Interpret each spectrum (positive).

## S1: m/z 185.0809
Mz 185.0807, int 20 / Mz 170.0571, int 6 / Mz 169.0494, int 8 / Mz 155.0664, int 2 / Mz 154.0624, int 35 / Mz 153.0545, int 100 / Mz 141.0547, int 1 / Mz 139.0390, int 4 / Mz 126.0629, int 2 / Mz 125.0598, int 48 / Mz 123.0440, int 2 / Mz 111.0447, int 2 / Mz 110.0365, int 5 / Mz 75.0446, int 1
C9H12O4, seen as [M+H]+. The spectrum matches 3,4,5-Trimethoxyphenol, c1(OC)cc(O)cc(OC)c1OC (MSI level 2). Compound class: Benzenoids / Phenols. Observed at 86 s.
Assigned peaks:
- 75.0446 = C3H7O2+
- 111.0447 = C6H7O2+ (C3H6O2 lost)
- 123.0440 = C7H7O2+ (C2H6O2 lost)
- 125.0598 = C7H9O2+ (C2H4O2 lost)
- 139.0390 = C7H7O3+ (C2H6O lost)
- 153.0545 = C8H9O3+ (CH4O lost)
- 154.0624 = C8H10O3+•
- 185.0807 = C9H13O4+ precursor

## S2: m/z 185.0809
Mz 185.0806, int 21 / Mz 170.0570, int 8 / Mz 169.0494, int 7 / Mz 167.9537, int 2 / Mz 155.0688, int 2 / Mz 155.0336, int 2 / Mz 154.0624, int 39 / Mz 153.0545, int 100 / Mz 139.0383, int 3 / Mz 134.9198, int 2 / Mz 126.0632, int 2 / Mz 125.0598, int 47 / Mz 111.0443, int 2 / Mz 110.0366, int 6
[M+H]+, C9H12O4, COc1cc(O)cc(OC)c1OC, 3,4,5-Trimethoxyphenol [level 2]. Belongs to Phenols. Observed at 89 s.
Assigned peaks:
- 111.0443 = C6H7O2+ (C3H6O2 lost)
- 125.0598 = C7H9O2+ (C2H4O2 lost)
- 153.0545 = C8H9O3+ (CH4O lost)
- 154.0624 = C8H10O3+•
- 155.0336 = C7H7O4+ (C2H6 lost)
- 185.0806 = C9H13O4+ precursor

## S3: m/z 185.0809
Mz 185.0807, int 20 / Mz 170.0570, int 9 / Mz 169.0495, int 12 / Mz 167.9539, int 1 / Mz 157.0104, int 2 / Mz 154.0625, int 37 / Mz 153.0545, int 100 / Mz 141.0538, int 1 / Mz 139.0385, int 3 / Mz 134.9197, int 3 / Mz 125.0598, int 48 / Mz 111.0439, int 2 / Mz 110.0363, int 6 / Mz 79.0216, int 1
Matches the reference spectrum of 3,4,5-Trimethoxyphenol. Formula C9H12O4, ion [M+H]+, structure COc1cc(O)cc(OC)c1OC. Regioisomers cannot be ruled out by MS2. Class: Benzenoids > Phenols. Observed at 93 s.
Assigned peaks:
- 111.0439 = C6H7O2+ (C3H6O2 lost)
- 125.0598 = C7H9O2+ (C2H4O2 lost)
- 139.0385 = C7H7O3+ (C2H6O lost)
- 153.0545 = C8H9O3+ (CH4O lost)
- 154.0625 = C8H10O3+•
- 185.0807 = C9H13O4+ precursor

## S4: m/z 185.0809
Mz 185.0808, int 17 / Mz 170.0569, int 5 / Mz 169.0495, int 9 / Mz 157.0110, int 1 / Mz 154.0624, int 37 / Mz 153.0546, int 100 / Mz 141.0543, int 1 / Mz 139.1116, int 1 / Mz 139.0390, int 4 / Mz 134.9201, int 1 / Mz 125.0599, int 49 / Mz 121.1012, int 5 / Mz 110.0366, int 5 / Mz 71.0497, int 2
Putatively 3,4,5-Trimethoxyphenol (C9H12O4, [M+H]+): c1(OC)cc(O)cc(OC)c1OC. (Phenols). Observed at 113 s.
Assigned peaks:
- 125.0599 = C7H9O2+ (C2H4O2 lost)
- 139.0390 = C7H7O3+ (C2H6O lost)
- 153.0546 = C8H9O3+ (CH4O lost)
- 154.0624 = C8H10O3+•
- 185.0808 = C9H13O4+ precursor

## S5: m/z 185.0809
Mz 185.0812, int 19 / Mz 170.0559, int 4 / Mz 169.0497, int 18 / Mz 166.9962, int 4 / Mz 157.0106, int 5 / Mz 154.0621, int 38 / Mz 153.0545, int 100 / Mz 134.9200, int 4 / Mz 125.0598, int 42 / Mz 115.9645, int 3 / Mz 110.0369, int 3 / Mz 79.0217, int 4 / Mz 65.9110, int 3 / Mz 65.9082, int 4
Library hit: 3,4,5-Trimethoxyphenol; C9H12O4; [M+H]+; COc1cc(O)cc(OC)c1OC. No standard was run, so an isomer is possible. Belongs to Benzenoids > Phenols. Observed at 116 s.
Assigned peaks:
- 125.0598 = C7H9O2+ (C2H4O2 lost)
- 153.0545 = C8H9O3+ (CH4O lost)
- 154.0621 = C8H10O3+•
- 185.0812 = C9H13O4+ precursor

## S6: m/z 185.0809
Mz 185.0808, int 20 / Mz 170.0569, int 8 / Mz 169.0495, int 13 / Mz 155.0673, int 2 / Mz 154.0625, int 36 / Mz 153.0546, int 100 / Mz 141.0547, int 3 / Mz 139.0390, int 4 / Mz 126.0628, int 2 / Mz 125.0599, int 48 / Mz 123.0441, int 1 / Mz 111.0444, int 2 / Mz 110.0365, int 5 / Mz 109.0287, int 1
Neutral formula C9H12O4 ([M+H]+); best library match 3,4,5-Trimethoxyphenol, SMILES c1(OC)cc(O)cc(OC)c1OC. Isomers are not excluded. (Benzenoids / Phenols). Observed at 130 s.
Assigned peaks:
- 111.0444 = C6H7O2+ (C3H6O2 lost)
- 123.0441 = C7H7O2+ (C2H6O2 lost)
- 125.0599 = C7H9O2+ (C2H4O2 lost)
- 139.0390 = C7H7O3+ (C2H6O lost)
- 153.0546 = C8H9O3+ (CH4O lost)
- 154.0625 = C8H10O3+•
- 185.0808 = C9H13O4+ precursor

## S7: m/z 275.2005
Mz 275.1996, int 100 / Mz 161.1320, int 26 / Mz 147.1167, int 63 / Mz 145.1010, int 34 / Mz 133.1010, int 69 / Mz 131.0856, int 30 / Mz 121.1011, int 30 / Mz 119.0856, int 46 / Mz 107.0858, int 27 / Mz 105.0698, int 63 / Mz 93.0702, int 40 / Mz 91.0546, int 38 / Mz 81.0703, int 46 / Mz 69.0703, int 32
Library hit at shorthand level: FA 18:4;O | C18H28O3 | [M+H-H2O]+. Class: fatty acid. Observed at 181 s.
Assigned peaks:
- 69.0703 = C5H9+
- 81.0703 = C6H9+
- 91.0546 = C7H7+
- 93.0702 = C7H9+
- 105.0698 = C8H9+
- 107.0858 = C8H11+
- 119.0856 = C9H11+
- 131.0856 = C10H11+
- 145.1010 = C11H13+
- 161.1320 = C12H17+
- 275.1996 = C18H27O2+ precursor

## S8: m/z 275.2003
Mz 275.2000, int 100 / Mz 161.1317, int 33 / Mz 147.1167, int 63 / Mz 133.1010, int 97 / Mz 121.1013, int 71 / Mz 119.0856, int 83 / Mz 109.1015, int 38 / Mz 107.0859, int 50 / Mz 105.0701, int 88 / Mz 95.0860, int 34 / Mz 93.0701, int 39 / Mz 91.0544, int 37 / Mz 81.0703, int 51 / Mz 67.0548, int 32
Lipid FA 18:4;O (C18H28O3, [M+H-H2O]+), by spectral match. The places of the oxygens and of any double bond are not determined. Belongs to fatty acid. Observed at 198 s.
Assigned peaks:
- 67.0548 = C5H7+
- 81.0703 = C6H9+
- 91.0544 = C7H7+
- 93.0701 = C7H9+
- 95.0860 = C7H11+
- 105.0701 = C8H9+
- 107.0859 = C8H11+
- 109.1015 = C8H13+
- 119.0856 = C9H11+
- 275.2000 = C18H27O2+ precursor

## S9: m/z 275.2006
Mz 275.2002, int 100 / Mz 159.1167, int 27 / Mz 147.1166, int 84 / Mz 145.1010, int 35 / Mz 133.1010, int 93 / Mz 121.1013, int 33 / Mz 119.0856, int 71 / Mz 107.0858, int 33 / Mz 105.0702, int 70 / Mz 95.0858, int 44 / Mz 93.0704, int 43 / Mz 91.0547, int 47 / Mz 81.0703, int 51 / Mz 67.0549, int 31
Lipid FA 18:4;O (C18H28O3, [M+H-H2O]+), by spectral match. Belongs to fatty acid. Observed at 201 s.
Assigned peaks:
- 67.0549 = C5H7+
- 81.0703 = C6H9+
- 91.0547 = C7H7+
- 93.0704 = C7H9+
- 95.0858 = C7H11+
- 105.0702 = C8H9+
- 107.0858 = C8H11+
- 119.0856 = C9H11+
- 145.1010 = C11H13+
- 159.1167 = C12H15+
- 275.2002 = C18H27O2+ precursor

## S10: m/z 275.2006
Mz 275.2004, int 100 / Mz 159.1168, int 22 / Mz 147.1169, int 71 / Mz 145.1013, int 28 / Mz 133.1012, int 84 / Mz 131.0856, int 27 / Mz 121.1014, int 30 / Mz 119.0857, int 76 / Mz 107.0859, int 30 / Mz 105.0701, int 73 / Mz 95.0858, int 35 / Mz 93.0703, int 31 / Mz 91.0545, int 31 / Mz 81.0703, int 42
C18H28O3, seen as [M+H-H2O]+: FA 18:4;O. Only the carbons, unsaturation and extra oxygens of the chain are known. Compound class: fatty acid. Observed at 205 s.
Assigned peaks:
- 81.0703 = C6H9+
- 91.0545 = C7H7+
- 93.0703 = C7H9+
- 95.0858 = C7H11+
- 105.0701 = C8H9+
- 107.0859 = C8H11+
- 119.0857 = C9H11+
- 131.0856 = C10H11+
- 145.1013 = C11H13+
- 159.1168 = C12H15+
- 275.2004 = C18H27O2+ precursor

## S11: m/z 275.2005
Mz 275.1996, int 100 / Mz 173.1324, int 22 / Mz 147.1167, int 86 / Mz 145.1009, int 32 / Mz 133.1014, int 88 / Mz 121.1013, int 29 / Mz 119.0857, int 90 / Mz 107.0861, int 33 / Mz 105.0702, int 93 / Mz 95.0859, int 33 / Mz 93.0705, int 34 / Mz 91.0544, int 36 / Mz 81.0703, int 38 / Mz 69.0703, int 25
C18H28O3, seen as [M+H-H2O]+: FA 18:4;O. Belongs to fatty acid. Observed at 209 s.
Assigned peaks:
- 69.0703 = C5H9+
- 81.0703 = C6H9+
- 91.0544 = C7H7+
- 93.0705 = C7H9+
- 95.0859 = C7H11+
- 105.0702 = C8H9+
- 107.0861 = C8H11+
- 119.0857 = C9H11+
- 145.1009 = C11H13+
- 173.1324 = C13H17+
- 275.1996 = C18H27O2+ precursor

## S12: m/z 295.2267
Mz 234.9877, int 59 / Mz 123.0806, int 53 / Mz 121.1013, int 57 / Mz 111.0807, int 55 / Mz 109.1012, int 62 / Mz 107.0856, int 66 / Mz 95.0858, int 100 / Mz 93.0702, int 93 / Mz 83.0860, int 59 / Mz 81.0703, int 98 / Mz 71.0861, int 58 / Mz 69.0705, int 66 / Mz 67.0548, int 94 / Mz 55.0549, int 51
Lipid FA 18:3;O (C18H30O3, [M+H]+), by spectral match. Compound class: fatty acid. Observed at 216 s.
Assigned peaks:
- 55.0549 = C4H7+
- 67.0548 = C5H7+
- 69.0705 = C5H9+
- 71.0861 = C5H11+
- 81.0703 = C6H9+
- 83.0860 = C6H11+
- 93.0702 = C7H9+
- 95.0858 = C7H11+
- 107.0856 = C8H11+
- 109.1012 = C8H13+
- 123.0806 = C8H11O+

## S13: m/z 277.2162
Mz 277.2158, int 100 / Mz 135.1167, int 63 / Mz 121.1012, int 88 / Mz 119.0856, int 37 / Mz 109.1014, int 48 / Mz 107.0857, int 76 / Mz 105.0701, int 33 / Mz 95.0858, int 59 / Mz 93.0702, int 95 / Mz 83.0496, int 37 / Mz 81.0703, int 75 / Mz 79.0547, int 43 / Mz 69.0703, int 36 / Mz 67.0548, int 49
C18H28O2, seen as [M+H]+: FA 18:4. Double-bond position and branching are not determined. Compound class: fatty acid. Observed at 216 s.
Assigned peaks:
- 67.0548 = C5H7+
- 69.0703 = C5H9+
- 79.0547 = C6H7+
- 81.0703 = C6H9+
- 93.0702 = C7H9+
- 95.0858 = C7H11+
- 105.0701 = C8H9+
- 107.0857 = C8H11+
- 109.1014 = C8H13+
- 119.0856 = C9H11+
- 277.2158 = C18H29O2+ precursor

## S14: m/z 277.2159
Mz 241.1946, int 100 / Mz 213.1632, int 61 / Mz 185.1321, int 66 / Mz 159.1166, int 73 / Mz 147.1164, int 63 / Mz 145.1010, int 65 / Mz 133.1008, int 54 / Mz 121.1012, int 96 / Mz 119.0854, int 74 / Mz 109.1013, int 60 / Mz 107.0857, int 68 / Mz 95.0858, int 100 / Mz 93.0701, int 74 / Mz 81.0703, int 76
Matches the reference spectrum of 17beta-hydroxy-5beta-estran-3-one. Formula C18H28O2, ion [M+H]+, structure CC12CCC3C4CCC(=O)CC4CCC3C1CCC2O. No standard was run, so an isomer is possible. Class: Lipids and lipid-like molecules > Steroids and steroid derivatives. Observed at 220 s.
Assigned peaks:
- 81.0703 = C6H9+
- 93.0701 = C7H9+
- 95.0858 = C7H11+
- 107.0857 = C8H11+
- 109.1013 = C8H13+
- 119.0854 = C9H11+
- 145.1010 = C11H13+
- 159.1166 = C12H15+
- 213.1632 = C16H21+ (C2H8O2 lost)
- 241.1946 = C18H25+ (2 H2O lost)

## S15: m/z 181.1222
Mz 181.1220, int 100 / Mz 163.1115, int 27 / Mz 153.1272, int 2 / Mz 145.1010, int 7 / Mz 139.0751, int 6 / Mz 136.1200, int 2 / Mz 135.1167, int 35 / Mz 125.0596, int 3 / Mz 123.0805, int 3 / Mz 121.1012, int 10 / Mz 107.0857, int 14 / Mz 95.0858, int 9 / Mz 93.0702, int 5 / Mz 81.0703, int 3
C11H16O2, seen as [M+H]+. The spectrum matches Dihydroactinidiolide, CC1(C)CCCC2(C)OC(=O)C=C12 (MSI level 2). Regioisomers cannot be ruled out by MS2. Compound class: Benzofurans. Observed at 221 s.
Assigned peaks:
- 81.0703 = C6H9+
- 93.0702 = C7H9+ (C4H8O2 lost)
- 95.0858 = C7H11+ (C4H6O2 lost)
- 107.0857 = C8H11+ (C3H6O2 lost)
- 123.0805 = C8H11O+ (C3H6O lost)
- 125.0596 = C7H9O2+ (C4H8 lost)
- 139.0751 = C8H11O2+ (C3H6 lost)
- 145.1010 = C11H13+ (2 H2O lost)
- 153.1272 = C10H17O+ (CO lost)
- 163.1115 = C11H15O+ (H2O lost)
- 181.1220 = C11H17O2+ precursor

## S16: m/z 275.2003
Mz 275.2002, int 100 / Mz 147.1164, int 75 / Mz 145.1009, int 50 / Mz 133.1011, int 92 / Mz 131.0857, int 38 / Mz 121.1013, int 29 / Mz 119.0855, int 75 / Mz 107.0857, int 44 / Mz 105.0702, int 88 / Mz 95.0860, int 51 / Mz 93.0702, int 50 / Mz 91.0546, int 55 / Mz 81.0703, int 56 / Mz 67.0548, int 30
Lipid FA 18:4;O (C18H28O3, [M+H-H2O]+), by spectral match. Belongs to fatty acid. Observed at 223 s.
Assigned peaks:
- 67.0548 = C5H7+
- 81.0703 = C6H9+
- 91.0546 = C7H7+
- 93.0702 = C7H9+
- 95.0860 = C7H11+
- 105.0702 = C8H9+
- 107.0857 = C8H11+
- 119.0855 = C9H11+
- 131.0857 = C10H11+
- 145.1009 = C11H13+
- 275.2002 = C18H27O2+ precursor

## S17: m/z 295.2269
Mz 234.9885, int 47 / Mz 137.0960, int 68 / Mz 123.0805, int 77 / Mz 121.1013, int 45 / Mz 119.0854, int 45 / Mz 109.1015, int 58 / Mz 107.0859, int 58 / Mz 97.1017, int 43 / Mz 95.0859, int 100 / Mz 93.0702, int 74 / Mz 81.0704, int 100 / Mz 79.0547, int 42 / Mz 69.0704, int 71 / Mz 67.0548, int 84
Lipid FA 18:3;O (C18H30O3, [M+H]+), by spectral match. Belongs to fatty acid. Observed at 237 s.
Assigned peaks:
- 67.0548 = C5H7+
- 69.0704 = C5H9+
- 79.0547 = C6H7+
- 81.0704 = C6H9+
- 93.0702 = C7H9+
- 95.0859 = C7H11+
- 97.1017 = C7H13+
- 107.0859 = C8H11+
- 109.1015 = C8H13+
- 119.0854 = C9H11+
- 123.0805 = C8H11O+
- 137.0960 = C9H13O+

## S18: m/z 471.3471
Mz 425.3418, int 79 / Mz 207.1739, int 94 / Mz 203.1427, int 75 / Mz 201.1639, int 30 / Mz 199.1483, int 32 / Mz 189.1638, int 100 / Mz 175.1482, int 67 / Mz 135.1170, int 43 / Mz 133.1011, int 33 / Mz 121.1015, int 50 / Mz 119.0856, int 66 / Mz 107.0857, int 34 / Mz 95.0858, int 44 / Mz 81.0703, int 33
C30H46O4, [M+H]+: enoxolone or an isomer (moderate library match). CC1(C(=O)O)CCC2(C)CCC3(C)C(=CC(=O)C4C5(C)CCC(O)C(C)(C)C5CCC43C)C2C1 Ambiguous: CC1(C(=O)O)CCC2(C)CCC3(C)C(=C2C1)CC(=O)C1C2(C)CCC(O)C(C)(C)C2CCC13C fits too. Belongs to Prenol lipids. Observed at 246 s.
Assigned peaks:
- 81.0703 = C6H9+
- 95.0858 = C7H11+
- 107.0857 = C8H11+
- 119.0856 = C9H11+
- 175.1482 = C13H19+
- 189.1638 = C14H21+
- 199.1483 = C15H19+
- 425.3418 = C29H45O2+ (CH2O2 lost)

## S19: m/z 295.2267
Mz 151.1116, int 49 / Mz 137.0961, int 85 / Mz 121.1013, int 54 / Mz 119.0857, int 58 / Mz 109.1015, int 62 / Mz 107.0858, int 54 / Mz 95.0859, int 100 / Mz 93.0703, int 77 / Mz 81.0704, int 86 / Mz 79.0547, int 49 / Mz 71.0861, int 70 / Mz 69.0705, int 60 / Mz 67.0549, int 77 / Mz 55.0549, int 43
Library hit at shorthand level: FA 18:3;O | C18H30O3 | [M+H]+. Only the carbons, unsaturation and extra oxygens of the chain are known. Compound class: fatty acid. Observed at 250 s.
Assigned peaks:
- 55.0549 = C4H7+
- 67.0549 = C5H7+
- 69.0705 = C5H9+
- 71.0861 = C5H11+
- 79.0547 = C6H7+
- 81.0704 = C6H9+
- 93.0703 = C7H9+
- 95.0859 = C7H11+
- 107.0858 = C8H11+
- 109.1015 = C8H13+
- 119.0857 = C9H11+
- 137.0961 = C9H13O+
- 151.1116 = C10H15O+

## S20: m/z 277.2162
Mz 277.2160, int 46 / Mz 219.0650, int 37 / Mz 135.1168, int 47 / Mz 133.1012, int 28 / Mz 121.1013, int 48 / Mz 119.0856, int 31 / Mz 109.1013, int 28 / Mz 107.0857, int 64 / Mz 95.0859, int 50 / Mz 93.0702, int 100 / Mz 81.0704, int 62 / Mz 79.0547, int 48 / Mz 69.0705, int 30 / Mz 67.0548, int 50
C18H28O2, seen as [M+H]+: FA 18:4. The chain is known only by its carbons and double bonds. Class: fatty acid. Observed at 250 s.
Assigned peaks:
- 67.0548 = C5H7+
- 69.0705 = C5H9+
- 79.0547 = C6H7+
- 81.0704 = C6H9+
- 93.0702 = C7H9+
- 95.0859 = C7H11+
- 107.0857 = C8H11+
- 109.1013 = C8H13+
- 119.0856 = C9H11+
- 277.2160 = C18H29O2+ precursor

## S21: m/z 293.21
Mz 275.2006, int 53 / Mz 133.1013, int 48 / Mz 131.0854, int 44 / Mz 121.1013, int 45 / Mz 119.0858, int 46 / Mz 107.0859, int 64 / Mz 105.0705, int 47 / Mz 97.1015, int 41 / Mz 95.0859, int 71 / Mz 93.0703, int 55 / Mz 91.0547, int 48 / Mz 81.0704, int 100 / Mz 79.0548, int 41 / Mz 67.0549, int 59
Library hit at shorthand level: FA 18:3;O2 | C18H30O4 | [M+H-H2O]+. Only the carbons, unsaturation and extra oxygens of the chain are known. Class: fatty acid. Observed at 254 s.
Assigned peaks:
- 67.0549 = C5H7+
- 79.0548 = C6H7+
- 81.0704 = C6H9+
- 91.0547 = C7H7+
- 93.0703 = C7H9+
- 95.0859 = C7H11+
- 97.1015 = C7H13+
- 105.0705 = C8H9+
- 107.0859 = C8H11+
- 119.0858 = C9H11+
- 131.0854 = C10H11+
- 275.2006 = C18H27O2+ (H2O lost)

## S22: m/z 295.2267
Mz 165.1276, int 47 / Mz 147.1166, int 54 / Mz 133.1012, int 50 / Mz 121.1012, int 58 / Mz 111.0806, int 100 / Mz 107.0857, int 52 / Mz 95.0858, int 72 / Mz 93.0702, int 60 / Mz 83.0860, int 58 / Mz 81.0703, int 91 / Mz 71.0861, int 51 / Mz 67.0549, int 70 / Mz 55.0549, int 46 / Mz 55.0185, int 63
C18H31O3+ fits the precursor and fragments; [M+H]+ of C18H30O3. Structure not assigned. Observed at 263 s.
Assigned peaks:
- 55.0185 = C3H3O+
- 55.0549 = C4H7+
- 67.0549 = C5H7+
- 71.0861 = C5H11+
- 81.0703 = C6H9+
- 83.0860 = C6H11+
- 93.0702 = C7H9+
- 95.0858 = C7H11+
- 107.0857 = C8H11+
- 111.0806 = C7H11O+
- 165.1276 = C11H17O+

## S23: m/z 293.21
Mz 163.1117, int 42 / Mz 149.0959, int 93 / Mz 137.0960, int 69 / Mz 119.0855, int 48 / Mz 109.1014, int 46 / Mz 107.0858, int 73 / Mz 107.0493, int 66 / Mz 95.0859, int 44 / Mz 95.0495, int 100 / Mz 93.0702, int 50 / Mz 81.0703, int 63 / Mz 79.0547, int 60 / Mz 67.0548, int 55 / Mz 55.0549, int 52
[M+H-H2O]+ of FA 18:3;O2, C18H30O4; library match, given at the level the spectrum supports. Compound class: fatty acid. Observed at 264 s.
Assigned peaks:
- 55.0549 = C4H7+
- 67.0548 = C5H7+
- 79.0547 = C6H7+
- 81.0703 = C6H9+
- 93.0702 = C7H9+
- 95.0495 = C6H7O+
- 95.0859 = C7H11+
- 107.0493 = C7H7O+
- 107.0858 = C8H11+
- 109.1014 = C8H13+
- 119.0855 = C9H11+
- 137.0960 = C9H13O+
- 149.0959 = C10H13O+
- 163.1117 = C11H15O+

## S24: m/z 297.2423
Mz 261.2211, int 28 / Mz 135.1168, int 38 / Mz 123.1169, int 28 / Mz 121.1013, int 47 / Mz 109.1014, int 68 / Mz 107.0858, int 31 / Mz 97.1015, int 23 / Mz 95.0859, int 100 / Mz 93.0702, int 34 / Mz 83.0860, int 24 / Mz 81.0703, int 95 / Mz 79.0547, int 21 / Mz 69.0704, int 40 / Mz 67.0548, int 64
[M+H]+ of FA 18:2;O, C18H32O3; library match, given at the level the spectrum supports. The places of the oxygens and of any double bond are not determined. Class: fatty acid. Observed at 264 s.
Assigned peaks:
- 67.0548 = C5H7+
- 69.0704 = C5H9+
- 79.0547 = C6H7+
- 81.0703 = C6H9+
- 83.0860 = C6H11+
- 93.0702 = C7H9+
- 95.0859 = C7H11+
- 97.1015 = C7H13+
- 107.0858 = C8H11+
- 109.1014 = C8H13+
- 261.2211 = C18H29O+ (2 H2O lost)

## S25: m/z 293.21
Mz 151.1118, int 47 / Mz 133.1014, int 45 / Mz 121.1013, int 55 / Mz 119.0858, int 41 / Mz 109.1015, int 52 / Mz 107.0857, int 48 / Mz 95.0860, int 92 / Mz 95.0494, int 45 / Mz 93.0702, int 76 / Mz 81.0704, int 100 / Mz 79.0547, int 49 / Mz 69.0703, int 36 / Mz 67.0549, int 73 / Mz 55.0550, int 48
Lipid FA 18:3;O2 (C18H30O4, [M+H-H2O]+), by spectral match. Only the carbons, unsaturation and extra oxygens of the chain are known. Compound class: fatty acid. Observed at 269 s.
Assigned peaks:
- 55.0550 = C4H7+
- 67.0549 = C5H7+
- 69.0703 = C5H9+
- 79.0547 = C6H7+
- 81.0704 = C6H9+
- 93.0702 = C7H9+
- 95.0494 = C6H7O+
- 95.0860 = C7H11+
- 107.0857 = C8H11+
- 109.1015 = C8H13+
- 119.0858 = C9H11+
- 151.1118 = C10H15O+

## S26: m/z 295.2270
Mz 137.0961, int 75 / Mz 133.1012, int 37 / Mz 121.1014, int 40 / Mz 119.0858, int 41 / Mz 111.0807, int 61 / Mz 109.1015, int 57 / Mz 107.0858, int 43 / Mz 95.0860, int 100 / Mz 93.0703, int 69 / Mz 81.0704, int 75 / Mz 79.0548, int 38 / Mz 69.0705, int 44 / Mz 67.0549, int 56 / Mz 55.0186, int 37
C18H30O3, seen as [M+H]+: FA 18:3;O. (fatty acid). Observed at 271 s.
Assigned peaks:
- 67.0549 = C5H7+
- 69.0705 = C5H9+
- 79.0548 = C6H7+
- 81.0704 = C6H9+
- 93.0703 = C7H9+
- 95.0860 = C7H11+
- 107.0858 = C8H11+
- 109.1015 = C8H13+
- 119.0858 = C9H11+
- 137.0961 = C9H13O+

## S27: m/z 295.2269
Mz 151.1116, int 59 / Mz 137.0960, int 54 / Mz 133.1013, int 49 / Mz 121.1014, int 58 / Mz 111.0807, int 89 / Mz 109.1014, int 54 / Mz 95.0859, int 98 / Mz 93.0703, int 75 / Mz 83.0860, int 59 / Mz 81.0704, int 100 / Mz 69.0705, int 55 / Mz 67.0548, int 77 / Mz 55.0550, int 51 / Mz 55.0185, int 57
FA 18:3;O, C18H30O3, [M+H]+ (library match). The places of the oxygens and of any double bond are not determined. Compound class: fatty acid. Observed at 274 s.
Assigned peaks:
- 55.0550 = C4H7+
- 67.0548 = C5H7+
- 69.0705 = C5H9+
- 81.0704 = C6H9+
- 83.0860 = C6H11+
- 93.0703 = C7H9+
- 95.0859 = C7H11+
- 109.1014 = C8H13+
- 137.0960 = C9H13O+
- 151.1116 = C10H15O+

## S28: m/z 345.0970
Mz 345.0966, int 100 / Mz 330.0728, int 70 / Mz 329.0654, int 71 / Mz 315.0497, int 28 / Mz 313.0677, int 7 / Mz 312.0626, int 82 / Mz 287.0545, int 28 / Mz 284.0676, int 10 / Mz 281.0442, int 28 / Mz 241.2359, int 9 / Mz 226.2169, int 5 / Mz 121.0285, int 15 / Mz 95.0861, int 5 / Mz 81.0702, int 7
santin, C18H16O7, [M+H]+, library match (level 2). SMILES COc1ccc(-c2oc3cc(O)c(OC)c(O)c3c(=O)c2OC)cc1. Belongs to Phenylpropanoids and polyketides / Flavonoids. Observed at 275 s.
Assigned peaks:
- 281.0442 = C16H9O5+ (C2H8O2 lost)
- 284.0676 = C16H12O5+•
- 287.0545 = C15H11O6+ (C3H6O lost)
- 312.0626 = C17H12O6+•
- 315.0497 = C16H11O7+ (C2H6 lost)
- 329.0654 = C17H13O7+ (CH4 lost)
- 330.0728 = C17H14O7+•
- 345.0966 = C18H17O7+ precursor

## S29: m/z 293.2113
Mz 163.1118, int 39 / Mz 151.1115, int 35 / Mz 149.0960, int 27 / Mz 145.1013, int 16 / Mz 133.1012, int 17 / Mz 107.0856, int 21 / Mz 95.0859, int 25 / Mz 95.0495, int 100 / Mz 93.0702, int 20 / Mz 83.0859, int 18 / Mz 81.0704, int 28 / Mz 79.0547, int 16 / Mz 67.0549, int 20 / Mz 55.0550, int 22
FA 18:3;O2, C18H30O4, [M+H-H2O]+ (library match). Only the carbons, unsaturation and extra oxygens of the chain are known. Belongs to fatty acid. Observed at 276 s.
Assigned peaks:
- 55.0550 = C4H7+
- 67.0549 = C5H7+
- 79.0547 = C6H7+
- 81.0704 = C6H9+
- 83.0859 = C6H11+
- 93.0702 = C7H9+
- 95.0495 = C6H7O+
- 95.0859 = C7H11+
- 107.0856 = C8H11+
- 145.1013 = C11H13+
- 149.0960 = C10H13O+
- 163.1118 = C11H15O+

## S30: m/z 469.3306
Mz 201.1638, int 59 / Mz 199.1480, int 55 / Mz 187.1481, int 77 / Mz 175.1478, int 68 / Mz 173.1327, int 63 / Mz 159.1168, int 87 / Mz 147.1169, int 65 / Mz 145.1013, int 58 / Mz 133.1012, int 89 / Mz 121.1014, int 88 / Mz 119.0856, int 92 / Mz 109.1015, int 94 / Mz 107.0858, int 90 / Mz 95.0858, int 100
[M+H]+ of C30H44O4; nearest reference CC1(C(=O)O)CCC2(C)CCC3(C)C(=C2C1)CC(=O)C1C2(C)CCC(=O)C(C)(C)C2CCC13C, or a close isomer. Observed at 277 s.
Assigned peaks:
- 95.0858 = C7H11+
- 107.0858 = C8H11+
- 109.1015 = C8H13+
- 119.0856 = C9H11+
- 145.1013 = C11H13+
- 159.1168 = C12H15+
- 173.1327 = C13H17+
- 175.1478 = C13H19+
- 187.1481 = C14H19+
- 199.1480 = C15H19+

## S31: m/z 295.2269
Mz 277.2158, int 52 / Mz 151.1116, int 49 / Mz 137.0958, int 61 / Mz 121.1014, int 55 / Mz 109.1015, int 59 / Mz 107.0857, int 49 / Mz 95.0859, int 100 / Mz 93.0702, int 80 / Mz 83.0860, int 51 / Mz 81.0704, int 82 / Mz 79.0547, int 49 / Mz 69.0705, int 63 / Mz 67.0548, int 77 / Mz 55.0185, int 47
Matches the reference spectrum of FA 18:3;O: C18H30O3, ion [M+H]+. Only the carbons, unsaturation and extra oxygens of the chain are known. Class: fatty acid. Observed at 278 s.
Assigned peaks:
- 67.0548 = C5H7+
- 69.0705 = C5H9+
- 79.0547 = C6H7+
- 81.0704 = C6H9+
- 83.0860 = C6H11+
- 93.0702 = C7H9+
- 95.0859 = C7H11+
- 107.0857 = C8H11+
- 109.1015 = C8H13+
- 137.0958 = C9H13O+
- 151.1116 = C10H15O+
- 277.2158 = C18H29O2+ (H2O lost)

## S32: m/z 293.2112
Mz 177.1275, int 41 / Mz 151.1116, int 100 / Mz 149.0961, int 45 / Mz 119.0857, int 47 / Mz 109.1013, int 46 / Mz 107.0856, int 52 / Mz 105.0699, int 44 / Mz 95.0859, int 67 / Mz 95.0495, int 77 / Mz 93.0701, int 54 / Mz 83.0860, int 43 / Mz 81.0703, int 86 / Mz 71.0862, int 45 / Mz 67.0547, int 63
FA 18:3;O2, C18H30O4, [M+H-H2O]+ (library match). The places of the oxygens and of any double bond are not determined. Compound class: fatty acid. Observed at 280 s.
Assigned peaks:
- 67.0547 = C5H7+
- 81.0703 = C6H9+
- 83.0860 = C6H11+
- 93.0701 = C7H9+
- 95.0495 = C6H7O+
- 95.0859 = C7H11+
- 105.0699 = C8H9+
- 107.0856 = C8H11+
- 109.1013 = C8H13+
- 119.0857 = C9H11+
- 149.0961 = C10H13O+
- 151.1116 = C10H15O+
- 177.1275 = C12H17O+

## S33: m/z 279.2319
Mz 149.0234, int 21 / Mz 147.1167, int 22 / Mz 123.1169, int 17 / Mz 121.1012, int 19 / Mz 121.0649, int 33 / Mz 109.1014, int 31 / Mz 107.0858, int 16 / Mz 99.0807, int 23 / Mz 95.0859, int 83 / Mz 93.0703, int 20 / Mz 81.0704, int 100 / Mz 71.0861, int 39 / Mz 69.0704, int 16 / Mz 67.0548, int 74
Lipid FA 18:2;O (C18H32O3, [M+H-H2O]+), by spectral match. Belongs to fatty acid. Observed at 281 s.
Assigned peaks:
- 67.0548 = C5H7+
- 69.0704 = C5H9+
- 71.0861 = C5H11+
- 81.0704 = C6H9+
- 93.0703 = C7H9+
- 95.0859 = C7H11+
- 99.0807 = C6H11O+
- 107.0858 = C8H11+
- 109.1014 = C8H13+

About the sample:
Sample origin: Euphorbiaceae
MS platform: Q-Exactive Plus
Preparation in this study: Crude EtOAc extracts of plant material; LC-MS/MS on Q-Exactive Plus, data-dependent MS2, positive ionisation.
Extract: ethyl acetate
Method: Q-Exactive Plus, ddMS2, positive mode
Setting: New Caledonia
Material: plant crude extract
Data set: New Caledonian Euphorbiaceae part2
